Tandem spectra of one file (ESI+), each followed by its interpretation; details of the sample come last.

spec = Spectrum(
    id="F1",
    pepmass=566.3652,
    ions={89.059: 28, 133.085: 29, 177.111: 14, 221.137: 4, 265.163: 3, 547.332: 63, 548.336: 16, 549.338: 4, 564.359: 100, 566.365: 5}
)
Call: Unknown. Eluted at 3.0 min.

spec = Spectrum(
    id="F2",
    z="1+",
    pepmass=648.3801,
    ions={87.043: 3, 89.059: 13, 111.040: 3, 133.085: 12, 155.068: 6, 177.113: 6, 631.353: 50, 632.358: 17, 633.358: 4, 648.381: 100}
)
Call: Ion C28H58NO15+, likely [M+NH4]+ of C28H54O15; structure open. Eluted at 3.0 min.
Candidates for C28H54O15 [M+NH4]+, with the chance of each: OCCOCCOCCOCCOCCOCCOC1COC2C(OCCOCCOCCOCCOCCO)COC12 (in silico) (0.08); O=C(O)CCCCC(=O)OCCOCCOCCOCCOCCOCCOCCOCCOCCOCCOCCO (0.05); not listed (0.87)
Annotated peaks: 87.043 = C4H7O2+; 89.059 = C4H9O2+; 133.085 = C6H13O3+; 177.113 = C11H15NO+•; 631.353 = C28H55O15+ loss of NH3; 648.381 = C28H58NO15+ (precursor)

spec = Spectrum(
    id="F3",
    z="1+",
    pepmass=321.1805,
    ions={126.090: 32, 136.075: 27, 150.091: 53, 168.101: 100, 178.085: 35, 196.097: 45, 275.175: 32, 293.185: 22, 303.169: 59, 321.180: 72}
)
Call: Ion C17H25N2O4+, likely [M+H]+ of C17H24N2O4; structure open. Eluted at 3.5 min.
Annotated peaks: 126.090 = C7H12NO+ loss of C10H13NO3; 136.075 = C8H10NO+ loss of C9H15NO3; 150.091 = C9H12NO+ loss of C8H13NO3; 168.101 = C9H14NO2+ loss of C8H11NO2; 178.085 = C10H12NO2+ loss of C7H13NO2; 275.175 = C16H23N2O2+ loss of CH2O2; 293.185 = C16H25N2O3+ loss of CO; 303.169 = C17H23N2O3+ loss of H2O; 321.180 = C17H25N2O4+ (precursor)

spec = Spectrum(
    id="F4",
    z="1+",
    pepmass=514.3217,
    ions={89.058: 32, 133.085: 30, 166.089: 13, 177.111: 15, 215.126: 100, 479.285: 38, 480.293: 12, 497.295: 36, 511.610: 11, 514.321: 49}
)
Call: Ion C23H48NO11+, likely [M+NH4]+ of C23H44O11; structure open. Eluted at 3.8 min.
Candidates for C23H44O11 [M+NH4]+, with the chance of each: O=C(O)CCCCCCCC(=O)OCCOCCOCCOCCOCCOCCOCCO (in silico) (0.20); not listed (0.80)
Annotated peaks: 89.058 = C4H9O2+; 133.085 = C6H13O3+; 177.111 = C8H17O4+; 215.126 = C11H19O4+; 497.295 = C23H45O11+ loss of NH3; 514.321 = C23H48NO11+ (precursor)

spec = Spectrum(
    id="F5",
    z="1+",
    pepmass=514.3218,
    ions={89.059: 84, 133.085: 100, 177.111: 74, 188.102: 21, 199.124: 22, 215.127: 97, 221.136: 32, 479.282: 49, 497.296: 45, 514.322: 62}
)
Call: Ion C23H48NO11+, likely [M+NH4]+ of C23H44O11; structure open. Eluted at 3.8 min.
Candidates for C23H44O11 [M+NH4]+, with the chance of each: O=C(O)CCCCCCCC(=O)OCCOCCOCCOCCOCCOCCOCCO (in silico) (0.18); not listed (0.82)
Annotated peaks: 89.059 = C4H9O2+; 133.085 = C6H13O3+; 177.111 = C8H17O4+; 215.127 = C11H19O4+; 221.136 = C10H21O5+; 479.282 = C23H43O10+ loss of H2O + NH3; 514.322 = C23H48NO11+ (precursor)

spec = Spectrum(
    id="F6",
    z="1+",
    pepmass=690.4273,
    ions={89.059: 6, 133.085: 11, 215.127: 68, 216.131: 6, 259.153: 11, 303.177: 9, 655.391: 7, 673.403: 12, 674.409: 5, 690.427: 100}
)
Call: Ion C31H64NO15+, likely [M+NH4]+ of C31H60O15; structure open. Eluted at 4.0 min.
Candidates for C31H60O15 [M+NH4]+, with the chance of each: O=C(O)CCCCCCCC(=O)OCCOCCOCCOCCOCCOCCOCCOCCOCCOCCOCCO (in silico) (0.19); not listed (0.81)
Annotated peaks: 89.059 = C4H9O2+; 133.085 = C6H13O3+; 215.127 = C11H19O4+; 259.153 = C13H23O5+; 303.177 = C15H27O6+; 690.427 = C31H64NO15+ (precursor)

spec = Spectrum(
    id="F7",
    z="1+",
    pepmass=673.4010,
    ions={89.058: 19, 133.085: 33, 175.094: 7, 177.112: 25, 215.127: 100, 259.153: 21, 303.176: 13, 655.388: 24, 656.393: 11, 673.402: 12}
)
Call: Ion C31H61O15+, likely [M+H]+ of C31H60O15; structure open. Eluted at 4.0 min.
Candidates for C31H60O15 [M+H]+, with the chance of each: O=C(O)CCCCCCCC(=O)OCCOCCOCCOCCOCCOCCOCCOCCOCCOCCOCCO (in silico) (0.22); not listed (0.78)
Annotated peaks: 89.058 = C4H9O2+; 133.085 = C6H13O3+; 175.094 = C8H15O4+; 215.127 = C11H19O4+; 259.153 = C13H23O5+; 303.176 = C15H27O6+; 655.388 = C31H59O14+ loss of H2O; 673.402 = C31H61O15+ (precursor)

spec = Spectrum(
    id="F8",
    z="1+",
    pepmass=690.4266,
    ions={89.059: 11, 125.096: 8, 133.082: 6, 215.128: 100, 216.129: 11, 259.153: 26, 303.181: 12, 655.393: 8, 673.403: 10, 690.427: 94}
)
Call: Composition C31H64NO15+; not identified further. Eluted at 4.0 min.
Annotated peaks: 89.059 = C4H9O2+; 125.096 = C8H13O+; 215.128 = C14H17NO+•; 259.153 = C13H23O5+; 303.181 = C18H25NO3+•; 690.427 = C31H64NO15+ (precursor)

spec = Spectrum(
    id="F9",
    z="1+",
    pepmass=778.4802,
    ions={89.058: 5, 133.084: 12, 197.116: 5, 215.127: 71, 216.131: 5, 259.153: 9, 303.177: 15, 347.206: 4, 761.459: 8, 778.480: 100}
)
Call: Ion C35H72NO17+, likely [M+NH4]+ of C35H68O17; structure open. Eluted at 4.1 min.
Candidates for C35H68O17 [M+NH4]+, with the chance of each: O=C(O)CCCCCCCC(=O)OCCOCCOCCOCCOCCOCCOCCOCCOCCOCCOCCOCCOCCO (in silico) (0.22); not listed (0.78)
Annotated peaks: 89.058 = C4H9O2+; 133.084 = C6H13O3+; 197.116 = C11H17O3+; 215.127 = C11H19O4+; 259.153 = C13H23O5+; 303.177 = C15H27O6+; 347.206 = C17H31O7+; 778.480 = C35H72NO17+ (precursor)

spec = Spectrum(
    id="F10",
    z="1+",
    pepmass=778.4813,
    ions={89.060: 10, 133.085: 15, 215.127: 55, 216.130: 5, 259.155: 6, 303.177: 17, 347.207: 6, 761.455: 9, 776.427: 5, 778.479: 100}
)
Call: Ion C35H72NO17+, likely [M+NH4]+ of C35H68O17; structure open. Eluted at 4.1 min.
Candidates for C35H68O17 [M+NH4]+, with the chance of each: O=C(O)CCCCCCCC(=O)OCCOCCOCCOCCOCCOCCOCCOCCOCCOCCOCCOCCOCCO (in silico) (0.20); not listed (0.80)
Annotated peaks: 89.060 = C4H9O2+; 133.085 = C6H13O3+; 215.127 = C11H19O4+; 259.155 = C16H21NO2+•; 303.177 = C15H27O6+; 347.207 = C20H29NO4+•; 778.479 = C35H72NO17+ (precursor)

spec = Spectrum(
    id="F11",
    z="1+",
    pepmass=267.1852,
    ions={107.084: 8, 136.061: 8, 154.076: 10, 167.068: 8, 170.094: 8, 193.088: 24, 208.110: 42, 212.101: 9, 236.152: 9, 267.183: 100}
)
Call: Ion C18H23N2+, likely [M+H]+ of C18H22N2; structure open. Eluted at 4.2 min.
Candidates for C18H22N2 [M+H]+, with the chance of each: desipramine, CNCCCN1c2ccccc2CCc2ccccc21 (0.39); not listed (0.61)
Annotated peaks: 107.084 = C8H11+ loss of C10H12N2; 154.076 = C12H10+•; 170.094 = C12H12N+ loss of C6H11N; 193.088 = C14H11N+•; 208.110 = C15H14N+ loss of C3H9N; 267.183 = C18H23N2+ (precursor)

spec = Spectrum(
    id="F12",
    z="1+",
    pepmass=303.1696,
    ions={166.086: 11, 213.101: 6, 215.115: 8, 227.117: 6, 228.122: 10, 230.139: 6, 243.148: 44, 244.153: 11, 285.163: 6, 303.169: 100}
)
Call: Composition C17H23N2O3+; not identified further. Eluted at 4.3 min.
Annotated peaks: 166.086 = C9H12NO2+ loss of C8H11NO; 213.101 = C13H13N2O+ loss of C4H10O2; 215.115 = C13H15N2O+ loss of C4H8O2; 227.117 = C14H15N2O+ loss of C3H8O2; 230.139 = C14H18N2O+•; 243.148 = C15H19N2O+ loss of C2H4O2; 303.169 = C17H23N2O3+ (precursor)

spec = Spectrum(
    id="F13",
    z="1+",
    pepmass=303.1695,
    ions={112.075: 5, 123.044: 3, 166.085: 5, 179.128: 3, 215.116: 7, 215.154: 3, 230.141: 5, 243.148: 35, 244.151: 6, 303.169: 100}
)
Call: Composition C17H23N2O3+; not identified further. Eluted at 4.3 min.
Annotated peaks: 112.075 = C6H10NO+ loss of C11H13NO2; 123.044 = C7H7O2+ loss of C10H16N2O; 166.085 = C9H12NO2+ loss of C8H11NO; 215.116 = C13H15N2O+ loss of C4H8O2; 215.154 = C14H19N2+ loss of C3H4O3; 230.141 = C14H18N2O+•; 243.148 = C15H19N2O+ loss of C2H4O2; 303.169 = C17H23N2O3+ (precursor)

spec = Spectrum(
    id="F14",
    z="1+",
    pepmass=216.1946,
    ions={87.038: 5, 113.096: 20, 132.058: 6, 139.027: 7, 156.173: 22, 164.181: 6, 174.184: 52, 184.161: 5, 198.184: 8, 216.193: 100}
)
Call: Composition C12H26NO2+; not identified further. Eluted at 4.5 min.
Annotated peaks: 113.096 = C7H13O+ loss of C5H13NO; 156.173 = C10H22N+ loss of C2H4O2; 174.184 = C10H24NO+ loss of C2H2O; 198.184 = C12H24NO+ loss of H2O; 216.193 = C12H26NO2+ (precursor)

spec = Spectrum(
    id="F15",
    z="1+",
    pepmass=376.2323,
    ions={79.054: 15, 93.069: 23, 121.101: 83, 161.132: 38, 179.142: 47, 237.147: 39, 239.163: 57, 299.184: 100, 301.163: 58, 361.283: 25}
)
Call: Ion C18H34NO7+, likely [M+NH4]+ of C18H30O7; structure open. Eluted at 4.7 min.
Annotated peaks: 79.054 = C6H7+; 93.069 = C7H9+; 121.101 = C9H13+; 161.132 = C12H17+; 179.142 = C12H19O+ loss of C6H15NO6; 239.163 = C14H23O3+ loss of C4H11NO4; 299.184 = C16H27O5+ loss of C2H7NO2; 301.163 = C15H25O6+ loss of C3H9NO

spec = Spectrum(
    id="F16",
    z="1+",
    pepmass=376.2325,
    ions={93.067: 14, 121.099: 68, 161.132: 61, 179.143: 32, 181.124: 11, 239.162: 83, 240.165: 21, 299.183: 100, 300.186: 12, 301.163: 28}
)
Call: Ion C18H34NO7+, likely [M+NH4]+ of C18H30O7; structure open. Eluted at 4.7 min.
Annotated peaks: 121.099 = C9H13+; 161.132 = C12H17+; 179.143 = C12H19O+ loss of C6H15NO6; 239.162 = C14H23O3+ loss of C4H11NO4; 299.183 = C16H27O5+ loss of C2H7NO2; 301.163 = C15H25O6+ loss of C3H9NO

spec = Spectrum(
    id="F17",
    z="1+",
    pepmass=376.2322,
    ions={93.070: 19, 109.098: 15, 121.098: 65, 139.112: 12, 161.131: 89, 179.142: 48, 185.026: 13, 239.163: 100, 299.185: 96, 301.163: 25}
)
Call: Ion C18H34NO7+, likely [M+NH4]+ of C18H30O7; structure open. Eluted at 4.7 min.
Annotated peaks: 93.070 = C7H9+; 161.131 = C12H17+; 179.142 = C12H19O+ loss of C6H15NO6; 239.163 = C14H23O3+ loss of C4H11NO4; 299.185 = C16H27O5+ loss of C2H7NO2; 301.163 = C15H25O6+ loss of C3H9NO

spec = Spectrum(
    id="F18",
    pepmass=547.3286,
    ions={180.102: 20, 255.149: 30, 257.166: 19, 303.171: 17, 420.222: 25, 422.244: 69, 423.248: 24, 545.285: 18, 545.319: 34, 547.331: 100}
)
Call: No annotation. Eluted at 4.7 min.

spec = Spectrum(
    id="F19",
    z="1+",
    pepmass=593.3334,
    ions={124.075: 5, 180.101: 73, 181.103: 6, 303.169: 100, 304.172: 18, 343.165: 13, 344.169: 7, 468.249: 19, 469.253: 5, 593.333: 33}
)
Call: Ion C33H45N4O6+, likely [M+H]+ of C33H44N4O6; structure open. Eluted at 4.7 min.
Candidates for C33H44N4O6 [M+H]+, with the chance of each: Urobilinogen, CCC1=C(C)C(Cc2[nH]c(Cc3[nH]c(CC4NC(=O)C(C)=C4CC)c(C)c3CCC(=O)O)c(CCC(=O)O)c2C)NC1=O (0.47); CCC1=C(C)C(Cc2[nH]c(Cc3[nH]c(CC4NC(=O)C(CC)=C4C)c(C)c3CCC(=O)O)c(CCC(=O)O)c2C)NC1=O (0.14); not listed (0.39)
Annotated peaks: 124.075 = C7H10NO+; 180.101 = C10H14NO2+; 303.169 = C17H23N2O3+; 593.333 = C33H45N4O6+ (precursor)

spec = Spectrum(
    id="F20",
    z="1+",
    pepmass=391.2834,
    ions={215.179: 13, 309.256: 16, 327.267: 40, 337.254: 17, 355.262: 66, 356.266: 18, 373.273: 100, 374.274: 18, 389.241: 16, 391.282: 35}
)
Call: Level 3: C24H38O4 | [M+H]+ | 12-Ketolithocholic acid or isomer | CC(CCC(=O)O)C1CCC2C3CCC4CC(O)CCC4(C)C3CC(=O)C12C. Eluted at 4.9 min.
Annotated peaks: 215.179 = C16H23+ loss of C8H16O4; 309.256 = C23H33+ loss of CH6O4; 327.267 = C23H35O+ loss of CH2O2 + H2O; 355.262 = C24H35O2+ loss of 2 H2O; 373.273 = C24H37O3+ loss of H2O; 391.282 = C24H39O4+ (precursor)

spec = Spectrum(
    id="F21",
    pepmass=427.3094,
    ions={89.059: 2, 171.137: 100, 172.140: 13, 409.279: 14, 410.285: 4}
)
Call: No annotation. Eluted at 4.9 min.

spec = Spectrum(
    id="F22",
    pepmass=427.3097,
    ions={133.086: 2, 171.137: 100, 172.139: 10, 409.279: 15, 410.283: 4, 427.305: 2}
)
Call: Unknown. Eluted at 4.9 min.

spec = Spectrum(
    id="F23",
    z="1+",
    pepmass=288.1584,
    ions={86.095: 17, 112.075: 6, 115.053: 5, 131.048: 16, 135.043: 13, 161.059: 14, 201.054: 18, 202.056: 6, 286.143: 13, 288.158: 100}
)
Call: Ion C17H22NO3+, likely [M+H]+ of C17H21NO3; structure open. Eluted at 5.0 min.
Candidates for C17H21NO3 [M+H]+, with the chance of each: 5-(1,3-benzodioxol-5-yl)-1-piperidin-1-ylpent-4-en-1-one, O=C(CCC=Cc1ccc2c(c1)OCO2)N1CCCCC1 (in silico) (0.15); not listed (0.85)
Annotated peaks: 86.095 = C5H12N+; 112.075 = C6H10NO+ loss of C11H12O2; 115.053 = C9H7+ loss of C8H15NO3; 131.048 = C9H7O+ loss of C8H15NO2; 135.043 = C8H7O2+ loss of C9H15NO; 161.059 = C10H9O2+ loss of C7H13NO; 201.054 = C12H9O3+ loss of C5H13N; 288.158 = C17H22NO3+ (precursor)

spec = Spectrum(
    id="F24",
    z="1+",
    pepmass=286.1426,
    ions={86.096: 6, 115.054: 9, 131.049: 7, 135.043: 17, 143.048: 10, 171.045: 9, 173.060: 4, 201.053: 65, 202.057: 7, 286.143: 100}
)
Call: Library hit: Piperine; C17H19NO3; [M+H]+; O=C(C=CC=Cc1ccc2c(c1)OCO2)N1CCCCC1. No standard was run, so an isomer is possible. Eluted at 5.0 min.
Annotated peaks: 86.096 = C5H12N+ (*N1CCCCC1); 115.054 = C9H7+ loss of C8H13NO3; 135.043 = C8H7O2+ loss of C9H13NO; 143.048 = C10H7O+ loss of C7H13NO2; 201.053 = C12H9O3+ (*C(=O)C=CC=Cc1ccc2c(c1)OCO2); 286.143 = C17H20NO3+ (precursor)

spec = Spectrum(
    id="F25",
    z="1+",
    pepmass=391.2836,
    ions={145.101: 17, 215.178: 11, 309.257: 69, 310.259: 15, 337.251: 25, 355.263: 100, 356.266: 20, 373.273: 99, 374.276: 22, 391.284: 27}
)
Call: Neutral formula C24H38O4 ([M+H]+); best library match 12-Ketolithocholic acid, SMILES CC(CCC(=O)O)C1CCC2C3CCC4CC(O)CCC4(C)C3CC(=O)C12C. Regioisomers cannot be ruled out by MS2. Eluted at 5.1 min.
Annotated peaks: 145.101 = C11H13+; 215.178 = C16H23+ loss of C8H16O4; 309.257 = C23H33+ loss of CH6O4; 337.251 = C24H33O+ loss of 3 H2O; 355.263 = C24H35O2+ loss of 2 H2O; 373.273 = C24H37O3+ loss of H2O; 391.284 = C24H39O4+ (precursor)

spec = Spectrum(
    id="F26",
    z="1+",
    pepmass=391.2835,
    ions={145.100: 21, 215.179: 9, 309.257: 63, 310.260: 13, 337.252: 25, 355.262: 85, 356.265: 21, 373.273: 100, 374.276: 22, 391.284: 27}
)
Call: C24H38O4, seen as [M+H]+. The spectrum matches 12-Ketolithocholic acid, CC(CCC(=O)O)C1CCC2C3CCC4CC(O)CCC4(C)C3CC(=O)C12C (MSI level 2). Eluted at 5.1 min.
Annotated peaks: 145.100 = C11H13+; 215.179 = C16H23+ loss of C8H16O4; 309.257 = C23H33+ loss of CH6O4; 337.252 = C24H33O+ loss of 3 H2O; 355.262 = C24H35O2+ loss of 2 H2O; 373.273 = C24H37O3+ loss of H2O; 391.284 = C24H39O4+ (precursor)

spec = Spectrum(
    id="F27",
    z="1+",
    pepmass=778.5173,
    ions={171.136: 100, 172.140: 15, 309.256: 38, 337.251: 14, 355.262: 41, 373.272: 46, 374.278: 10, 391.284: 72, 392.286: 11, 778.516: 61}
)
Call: Composition C36H76NO16+; not identified further. Eluted at 5.1 min.
Annotated peaks: 171.136 = C10H19O2+; 309.256 = C23H33+; 337.251 = C24H33O+; 355.262 = C24H35O2+; 373.272 = C24H37O3+; 778.516 = C36H76NO16+ (precursor)

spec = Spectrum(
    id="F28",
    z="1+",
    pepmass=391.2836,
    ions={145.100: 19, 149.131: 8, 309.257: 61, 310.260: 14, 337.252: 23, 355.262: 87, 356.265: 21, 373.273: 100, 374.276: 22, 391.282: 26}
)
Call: [M+H]+ of 12-Ketolithocholic acid (C24H38O4); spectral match. CC(CCC(=O)O)C1CCC2C3CCC4CC(O)CCC4(C)C3CC(=O)C12C No standard was run, so an isomer is possible. May be an in-source fragment of F27. Eluted at 5.1 min.
Annotated peaks: 145.100 = C11H13+; 149.131 = C11H17+; 309.257 = C23H33+ loss of CH6O4; 337.252 = C24H33O+ loss of 3 H2O; 355.262 = C24H35O2+ loss of 2 H2O; 373.273 = C24H37O3+ loss of H2O; 391.282 = C24H39O4+ (precursor)

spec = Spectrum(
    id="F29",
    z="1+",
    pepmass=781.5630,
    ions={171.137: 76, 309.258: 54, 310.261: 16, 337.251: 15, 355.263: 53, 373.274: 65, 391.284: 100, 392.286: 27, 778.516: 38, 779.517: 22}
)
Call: Composition C48H77O8+; not identified further. Eluted at 5.1 min.
Annotated peaks: 171.137 = C10H19O2+; 337.251 = C24H33O+; 355.263 = C24H35O2+; 373.274 = C24H37O3+; 391.284 = C24H39O4+

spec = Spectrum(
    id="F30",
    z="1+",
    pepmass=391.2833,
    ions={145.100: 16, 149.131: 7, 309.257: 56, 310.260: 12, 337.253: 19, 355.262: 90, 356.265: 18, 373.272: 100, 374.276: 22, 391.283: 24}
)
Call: Putatively 12-Ketolithocholic acid (C24H38O4, [M+H]+): CC(CCC(=O)O)C1CCC2C3CCC4CC(O)CCC4(C)C3CC(=O)C12C Co-elutes with F27, which gives this ion as a fragment: possibly formed in the source. Eluted at 5.1 min.
Annotated peaks: 145.100 = C11H13+; 149.131 = C11H17+; 309.257 = C23H33+ loss of CH6O4; 355.262 = C24H35O2+ loss of 2 H2O; 373.272 = C24H37O3+ loss of H2O; 391.283 = C24H39O4+ (precursor)

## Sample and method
Organism or sample type: Homo sapiens
Acquired on: maXis impact HD
This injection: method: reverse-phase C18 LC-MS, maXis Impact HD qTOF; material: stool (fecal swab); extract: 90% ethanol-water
Data set: American Gut Phase 1 - Metabolomics
Accession: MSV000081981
